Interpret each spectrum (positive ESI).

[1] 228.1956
81.0700:0.39 (C6H9+)
84.9597:0.47
95.0857:1.00 (C7H11+)
109.1011:0.56 (C8H13+)
128.9510:0.20
159.0077:0.23
163.9400:0.39
175.1484:0.54 (C13H19+)
177.0182:0.58
187.0027:0.55
What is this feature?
The ion is C13H26NO2+. Retention 3.2 min.

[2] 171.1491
72.0447:0.53 (C3H6NO+)
88.9526:0.85
89.0710:0.85 (C3H9N2O+)
100.1121:0.87 (C6H14N+)
106.9631:0.19
130.0612:0.19
130.9664:0.27
142.1465:0.57
148.9771:0.48
171.1492:1.00 (C9H19N2O+ precursor)
Which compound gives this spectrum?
Likely formula C9H18N2O ([M+H]+, ion C9H19N2O+). Retention 3.3 min.
Ranked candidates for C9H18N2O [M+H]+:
  3-Cyclohexyl-1,1-dimethylurea, CN(C)C(=O)NC1CCCCC1: 33%
  1-Cyclohexyl-3-ethylurea, CCNC(=O)NC1CCCCC1: 4%
  something else: 63%

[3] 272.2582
86.0602:0.08 (C4H8NO+)
100.0758:0.17 (C5H10NO+)
254.2480:1.00 (C16H32NO+)
255.2513:0.09
272.2584:0.29 (C16H34NO2+ precursor)
What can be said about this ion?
Likely formula C16H33NO2 ([M+H]+, ion C16H34NO2+). Retention 3.5 min.
Ranked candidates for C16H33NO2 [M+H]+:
  CCCCCCCCCCCCN1CCOC(O)C1 (in silico): 11%
  something else: 89%

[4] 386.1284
106.0654:0.05 (C7H8N+)
108.0446:0.06 (C6H6NO+)
156.0116:0.10 (C6H6NO2S+)
229.1087:0.49 (C12H13N4O+)
230.1165:0.25
231.1240:0.26 (C12H15N4O+)
293.0695:0.04 (C12H13N4O3S+)
311.0799:0.03
320.1502:0.05
386.1286:1.00 (C18H20N5O3S+ precursor)
What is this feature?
Level 3: related to the [M+H]+ ion of Sulfapyrazole, Cc1cc(NS(=O)(=O)c2ccc(N)cc2)n(-c2ccccc2)n1, with +C2H3NO (+57.0215 Da). 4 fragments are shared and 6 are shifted. Formula C18H19N5O3S, [M+H]+. Treat the relationship as a lead only. Retention 3.6 min.

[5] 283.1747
73.0287:0.15 (C3H5O2+)
87.0440:0.05 (C4H7O2+)
89.0598:1.00 (C4H9O2+)
102.9407:0.04
133.0861:0.42 (C6H13O3+)
239.1497:0.09 (C10H23O6+)
Which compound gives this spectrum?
The ion is C12H27O7+. Retention 3.6 min.

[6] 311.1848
57.0705:0.17 (C4H9+)
73.0288:0.26 (C3H5O2+)
80.9481:0.26
82.9450:0.22
89.0598:0.31
133.0865:0.25
153.0551:0.07 (C8H9O3+)
209.1176:1.00 (C12H17O3+)
237.1124:0.87 (C13H17O4+)
255.1227:0.23 (C13H19O5+)
What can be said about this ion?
Best ion formula, uncertain: C17H27O5+. This ion alone may not settle the call. Retention 3.6 min.

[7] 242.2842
57.0704:0.18 (C4H9+)
71.0858:0.23 (C5H11+)
80.9480:0.05
120.9409:0.01
130.1592:0.12 (C8H20N+)
131.9744:0.01
137.8799:0.01
169.0865:0.01
197.0112:0.01
242.2843:1.00 (C16H36N+ precursor)
Which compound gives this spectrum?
The ion is C16H36N+. Class: Organonitrogen compounds. Retention 3.7 min.

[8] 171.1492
72.0447:0.55 (C3H6NO+)
83.0856:0.16 (C6H11+)
88.9527:0.63
89.0710:0.79 (C3H9N2O+)
100.1121:0.89 (C6H14N+)
130.0611:0.20
130.9666:0.22
142.1468:0.54
148.9770:0.37
171.1492:1.00 (C9H19N2O+ precursor)
What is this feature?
Likely formula C9H18N2O ([M+H]+, ion C9H19N2O+). Retention 3.7 min.
Ranked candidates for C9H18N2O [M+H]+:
  3-Cyclohexyl-1,1-dimethylurea, CN(C)C(=O)NC1CCCCC1: 33%
  1-Cyclohexyl-3-ethylurea, CCNC(=O)NC1CCCCC1: 4%
  something else: 63%

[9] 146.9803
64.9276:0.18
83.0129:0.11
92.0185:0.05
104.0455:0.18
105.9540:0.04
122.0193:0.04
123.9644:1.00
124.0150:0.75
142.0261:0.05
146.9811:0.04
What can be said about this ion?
Not annotated. Retention 3.8 min.

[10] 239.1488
73.0287:0.13 (C3H5O2+)
87.0439:0.03
89.0598:1.00 (C4H9O2+)
129.0191:0.03
133.0858:0.41 (C6H13O3+)
133.9682:0.03
151.0643:0.03
195.1238:0.06 (C8H19O5+)
239.1494:0.04 (C10H23O6+ precursor)
Best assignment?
The ion is C10H23O6+. Class: Organooxygen compounds. Possibly formed in the source. Retention 3.8 min.

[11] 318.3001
80.9483:0.21
82.9453:0.04
88.0760:0.06 (C4H10NO+)
118.0865:0.04 (C5H12NO2+)
122.0818:0.06 (C4H12NO3+)
128.9371:0.03
230.8836:0.04
270.2781:0.31 (C17H36NO+)
303.8377:0.03
318.3000:1.00 (C18H40NO3+ precursor)
Best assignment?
The ion is C18H40NO3+. Retention 3.9 min.
Ranked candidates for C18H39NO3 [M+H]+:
  N,N-bis(2-hydroxyethyl)tetradecan-1-amine oxide, CCCCCCCCCCCCCC[N+]([O-])(CCO)CCO: 26%
  something else: 74%

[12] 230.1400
58.0658:0.05 (C3H8N+)
82.0651:0.03 (C5H8N+)
101.0605:0.03
111.0432:0.03
126.1499:0.03
148.0866:0.25 (C8H10N3+)
149.0704:0.03 (C6H7N5+•)
189.1137:0.22 (C10H13N4+)
205.9112:0.04
230.1407:1.00 (C12H16N5+ precursor)
Best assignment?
The ion is C12H16N5+. Retention 3.9 min.

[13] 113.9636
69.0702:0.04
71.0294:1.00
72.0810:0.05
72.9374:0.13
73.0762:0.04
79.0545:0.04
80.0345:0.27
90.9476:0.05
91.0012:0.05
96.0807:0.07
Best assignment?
No annotation. Retention 4.0 min.

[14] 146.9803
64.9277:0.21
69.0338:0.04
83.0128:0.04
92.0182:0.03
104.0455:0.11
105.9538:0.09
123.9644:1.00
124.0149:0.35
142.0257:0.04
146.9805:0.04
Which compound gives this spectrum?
Not annotated. Retention 4.0 min.

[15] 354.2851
59.0496:0.15 (C3H7O+)
73.0288:0.05 (C3H5O2+)
80.9481:0.11
82.9450:0.05
87.0441:0.12 (C4H7O2+)
89.0598:0.10 (C4H9O2+)
103.0754:1.00 (C5H11O2+)
163.1328:0.04 (C8H19O3+)
230.1396:0.05
308.9000:0.04
Annotation?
Likely formula C17H36O6 ([M+NH4]+, ion C17H40NO6+). Retention 4.0 min.
Ranked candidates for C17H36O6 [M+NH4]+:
  CCCCOCCOCCOCOCCOCCOCCCC: 42%
  something else: 58%

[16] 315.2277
80.9481:0.38
82.9453:0.13
136.1123:0.35 (C9H14N+)
137.0964:0.11 (C9H13O+)
149.0603:0.44 (C9H9O2+)
155.1070:0.21 (C9H15O2+)
164.1072:0.10 (C10H14NO+)
182.1175:1.00 (C10H16NO2+)
200.1284:0.61 (C10H18NO3+)
256.1909:0.32 (C14H26NO3+)
Annotation?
The ion is C16H31N2O4+. Retention 4.1 min.

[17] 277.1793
57.0704:0.50 (C4H9+)
147.0441:0.60 (C9H7O2+)
148.0473:0.02
165.0549:1.00 (C9H9O3+)
166.0582:0.05
203.1067:0.19 (C13H15O2+)
221.1175:0.43 (C13H17O3+)
222.1206:0.02
230.8806:0.05
277.1797:0.02 (C17H25O3+ precursor)
Identity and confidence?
The ion is C17H25O3+. Class: Cinnamic acids and derivatives. Retention 4.1 min.

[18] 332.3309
58.0657:0.24 (C3H8N+)
80.9481:0.22
82.9452:0.05
91.0543:0.46 (C7H7+)
149.0599:0.12
151.8223:0.03
229.2132:0.03
240.2695:0.24 (C16H34N+)
303.6963:0.03
332.3316:1.00 (C23H42N+ precursor)
Annotation?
Benzyl-dimethyl-tetradecylammonium, CCCCCCCCCCCCCC[N+](C)(C)Cc1ccccc1 or a close isomer (C23H42N, [M]+). Class: Benzene and substituted derivatives. Retention 4.2 min.
Ranked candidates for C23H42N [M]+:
  Benzyl-dimethyl-tetradecylammonium, CCCCCCCCCCCCCC[N+](C)(C)Cc1ccccc1: 48%
  something else: 52%

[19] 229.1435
57.0704:0.24 (C4H9+)
99.0077:1.00 (C4H3O3+)
117.0182:0.28 (C4H5O4+)
Annotation?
Likely formula C12H20O4 ([M+H]+, ion C12H21O4+). Class: Fatty Acyls. Retention 4.2 min.
Ranked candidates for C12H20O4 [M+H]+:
  bis(2-methylpropyl) (E)-but-2-enedioate, CC(C)COC(=O)C=CC(=O)OCC(C)C: 30%
  Dibutyl maleate, CCCCOC(=O)C=CC(=O)OCCCC: 29%
  bis(2-methylpropyl) 2-methylidenepropanedioate, C=C(C(=O)OCC(C)C)C(=O)OCC(C)C: 5%
  something else: 36%

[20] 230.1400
56.9496:0.02
82.0644:0.03 (C5H8N+)
99.0076:0.06
124.0868:0.04 (C6H10N3+)
148.0870:0.27 (C8H10N3+)
149.0710:0.05
189.1142:0.20 (C10H13N4+)
190.1173:0.03
213.1123:0.04
230.1405:1.00 (C12H16N5+ precursor)
Best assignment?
The ion is C12H16N5+. Class: Diazines. Retention 4.4 min.

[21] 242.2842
57.0704:0.40 (C4H9+)
71.0858:0.31 (C5H11+)
85.1013:0.19 (C6H13+)
242.2843:1.00 (C16H36N+ precursor)
Which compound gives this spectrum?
The ion is C16H36N+. Retention 4.5 min.

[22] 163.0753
100.0241:0.05
105.0336:1.00 (C7H5O+)
106.0369:0.02
113.9635:0.08
121.0162:0.05
122.0710:0.03
131.9743:0.02
139.0266:0.07
163.0757:0.24 (C10H11O2+ precursor)
Which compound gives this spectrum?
The ion is C10H11O2+. Retention 4.5 min.

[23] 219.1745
57.0704:0.20 (C4H9+)
82.9450:0.01
87.0442:0.02
135.0806:0.02 (C9H11O+)
161.1329:0.01 (C12H17+)
163.1120:0.06 (C11H15O+)
172.9534:0.01
177.1277:0.01
203.1439:0.04 (C14H19O+)
219.1748:1.00 (C15H23O+ precursor)
What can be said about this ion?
Likely formula C15H22O ([M+H]+, ion C15H23O+). Retention 4.5 min.
Ranked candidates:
  3,5-Di-tert-butylbenzaldehyde, CC(C)(C)c1cc(C=O)cc(C(C)(C)C)c1 as [M+H]+: 35%
  3,5-Di-tert-butyl-4-hydroxybenzyl alcohol, CC(C)(C)c1cc(CO)cc(C(C)(C)C)c1O as [M+H-H2O]+: 8%
  something else: 57%

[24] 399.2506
55.0547:0.29 (C4H7+)
57.0704:0.84 (C4H9+ (piece *CCCC))
83.0858:0.31 (C6H11+)
89.0598:0.10 (C4H9O2+)
98.9842:0.14 (H4O4P+)
101.0962:0.49 (C6H13O+ (piece *CCOCCCC))
129.0547:0.11 (C6H9O3+)
143.0106:0.18 (C2H8O5P+)
199.0731:1.00 (C6H16O5P+)
299.1615:0.39 (C12H28O6P+ (piece *OP(=O)(OCCOCCCC)OCCOCCCC))
What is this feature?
Best structure, with high confidence: Tri(butoxyethyl)phosphate, CCCCOCCOP(=O)(OCCOCCCC)OCCOCCCC (C18H39O7P, [M+H]+). Class: Organic phosphoric acids and derivatives. Retention 4.5 min.
Ranked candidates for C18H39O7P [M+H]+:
  Tri(butoxyethyl)phosphate, CCCCOCCOP(=O)(OCCOCCCC)OCCOCCCC: 95%
  something else: 5%

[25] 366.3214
57.0704:0.21 (C4H9+)
71.0858:0.17 (C5H11+)
80.9480:0.17
85.1013:0.15 (C6H13+)
89.0598:1.00
107.0702:0.08 (C4H11O3+)
133.0860:0.45
151.0965:0.10 (C6H15O4+)
195.1228:0.83 (C8H19O5+)
349.2954:0.08 (C19H41O5+)
Best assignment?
Likely formula C19H40O5 ([M+NH4]+, ion C19H44NO5+). Class: Organooxygen compounds. Retention 4.7 min.
Ranked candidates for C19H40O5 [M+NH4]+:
  2-[2-[2-(2-undecoxyethoxy)ethoxy]ethoxy]ethanol, CCCCCCCCCCCOCCOCCOCCOCCO: 49%
  something else: 51%

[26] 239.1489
56.9038:0.03
71.9786:0.03
73.0289:0.13 (C3H5O2+)
80.9481:0.07
89.0597:1.00 (C4H9O2+)
133.0862:0.38 (C6H13O3+)
139.8656:0.03
195.1231:0.08 (C8H19O5+)
231.7657:0.03
239.1494:0.04 (C10H23O6+ precursor)
What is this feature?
The ion is C10H23O6+. Class: Organooxygen compounds. Possibly formed in the source. Retention 4.7 min.

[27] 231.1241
80.9482:0.06
100.9349:0.03
107.0603:0.04 (C6H7N2+)
148.0871:0.26 (C8H10N3+)
149.0712:0.17 (C8H9N2O+)
150.0667:0.05 (C7H8N3O+)
188.1184:0.04 (C11H14N3+)
189.1132:0.28 (C10H13N4+)
190.0975:0.21 (C10H12N3O+)
231.1233:1.00 (C12H15N4O+ precursor)
Identity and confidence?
The ion is C12H15N4O+. Retention 4.7 min.

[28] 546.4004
71.0859:0.37 (C5H11+)
80.9481:0.21
85.1012:0.19 (C6H13+)
89.0598:1.00
121.0652:0.34 (C8H9O+)
133.0860:0.54
165.0910:0.22 (C10H13O2+)
177.1130:0.11
247.2059:0.24 (C17H27O+)
291.2312:0.26 (C19H31O2+)
Best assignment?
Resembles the [M+NH4]+ spectrum of Nonoxynol-9 (CCCCCCCCCc1ccc(OCCOCCOCCOCCOCCOCCOCCOCCOCCO)cc1, m/z 634.4525); the precursor differs by -C4H8O2. 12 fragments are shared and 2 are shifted. That gives C29H52O8 ([M+NH4]+). Treat the relationship as a lead only. Retention 4.8 min.

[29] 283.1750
57.0704:0.24 (C4H9+)
71.0859:0.21 (C5H11+)
73.0287:0.17 (C3H5O2+)
80.9480:0.10
81.0700:0.09 (C6H9+)
83.0858:0.07 (C6H11+)
89.0598:1.00 (C4H9O2+)
133.0859:0.39 (C6H13O3+)
135.1171:0.07 (C10H15+)
242.2847:0.36
Identity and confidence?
The ion is C12H27O7+. Class: Organooxygen compounds. Possibly formed in the source. Retention 4.8 min.

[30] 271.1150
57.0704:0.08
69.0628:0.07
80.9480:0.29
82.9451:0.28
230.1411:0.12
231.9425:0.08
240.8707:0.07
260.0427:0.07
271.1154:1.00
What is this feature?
No annotation. Retention 4.8 min.

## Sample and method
Instrument: Q Exactive
Run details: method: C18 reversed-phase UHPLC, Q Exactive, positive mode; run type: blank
Title: EMP 500 Metabolomics
